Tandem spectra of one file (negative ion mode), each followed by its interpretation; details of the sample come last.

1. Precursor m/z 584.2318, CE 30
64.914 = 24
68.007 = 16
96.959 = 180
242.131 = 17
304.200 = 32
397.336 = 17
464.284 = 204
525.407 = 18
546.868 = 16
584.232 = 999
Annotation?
No annotation. RT 5.8 min.

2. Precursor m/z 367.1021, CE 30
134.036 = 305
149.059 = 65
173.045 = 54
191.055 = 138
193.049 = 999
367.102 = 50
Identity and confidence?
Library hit: 3-O-Feruloylquinic acid; C17H20O9; [M-H]-; C1(O)C(O)CC(O)(C(=O)O)CC1OC(=O)C=Cc1ccc(O)c(OC)c1. RT 5.8 min.
Peak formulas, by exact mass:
- 149.059: C9H9O2- (*C=Cc1ccc(O)c(OC)c1)
- 173.045: C7H9O5- (*C1CC(O)(C(=O)O)CC(O)C1O)
- 191.055: C7H11O6- quinate
- 193.049: C10H9O4- (*OC(=O)C=Cc1ccc(O)c(OC)c1)
- 367.102: C17H19O9- precursor

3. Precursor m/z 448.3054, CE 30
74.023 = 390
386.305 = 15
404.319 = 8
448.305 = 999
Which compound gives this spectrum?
Ion formula C26H42NO5-; adduct and structure open. RT 5.8 min.
Peak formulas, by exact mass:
- 74.023: C2H4NO2-
- 448.305: C26H42NO5- precursor

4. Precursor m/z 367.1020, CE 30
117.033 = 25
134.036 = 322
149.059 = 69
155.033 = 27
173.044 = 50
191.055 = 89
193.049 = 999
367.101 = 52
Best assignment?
[M-H]- of 3-O-Feruloylquinic acid (C17H20O9); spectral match. COc1cc(C=CC(=O)OC2CC(O)(C(=O)O)CC(O)C2O)ccc1O. RT 5.9 min.
Peak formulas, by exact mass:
- 117.033: C8H5O-
- 149.059: C9H9O2- (*C=Cc1ccc(O)c(OC)c1)
- 155.033: C7H7O4-
- 173.044: C7H9O5- (*C1CC(O)(C(=O)O)CC(O)C1O)
- 191.055: C7H11O6- quinate
- 193.049: C10H9O4- (*OC(=O)C=Cc1ccc(O)c(OC)c1)
- 367.101: C17H19O9- precursor

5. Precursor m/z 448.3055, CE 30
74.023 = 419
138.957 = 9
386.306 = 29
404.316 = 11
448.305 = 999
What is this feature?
Ion formula C26H42NO5-; adduct and structure open. RT 5.9 min.
Peak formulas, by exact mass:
- 74.023: C2H4NO2-
- 448.305: C26H42NO5- precursor

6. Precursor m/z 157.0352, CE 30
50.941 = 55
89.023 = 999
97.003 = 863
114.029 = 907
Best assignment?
Ion formula C4H5N4O3-; adduct and structure open. RT 5.9 min.
Peak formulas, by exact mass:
- 97.003: C3HN2O2- (CH4N2O lost)
- 114.029: C3H4N3O2- (HNCO lost)

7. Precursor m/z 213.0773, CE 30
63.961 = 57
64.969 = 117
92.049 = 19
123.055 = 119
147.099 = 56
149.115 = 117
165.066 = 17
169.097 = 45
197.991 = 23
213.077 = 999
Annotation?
No annotation. RT 5.9 min.

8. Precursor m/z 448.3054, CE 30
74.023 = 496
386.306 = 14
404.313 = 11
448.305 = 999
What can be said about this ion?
Ion formula C26H42NO5-; adduct and structure open. RT 5.9 min.
Peak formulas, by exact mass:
- 74.023: C2H4NO2-
- 448.305: C26H42NO5- precursor

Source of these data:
Instrument: Thermo Q Exactive Plus Orbitrap
Study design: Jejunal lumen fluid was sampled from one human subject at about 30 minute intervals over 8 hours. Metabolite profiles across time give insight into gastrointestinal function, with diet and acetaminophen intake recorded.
Method: HILIC, negative mode
Run type: pooled QC
This injection: material: Jejunum
Data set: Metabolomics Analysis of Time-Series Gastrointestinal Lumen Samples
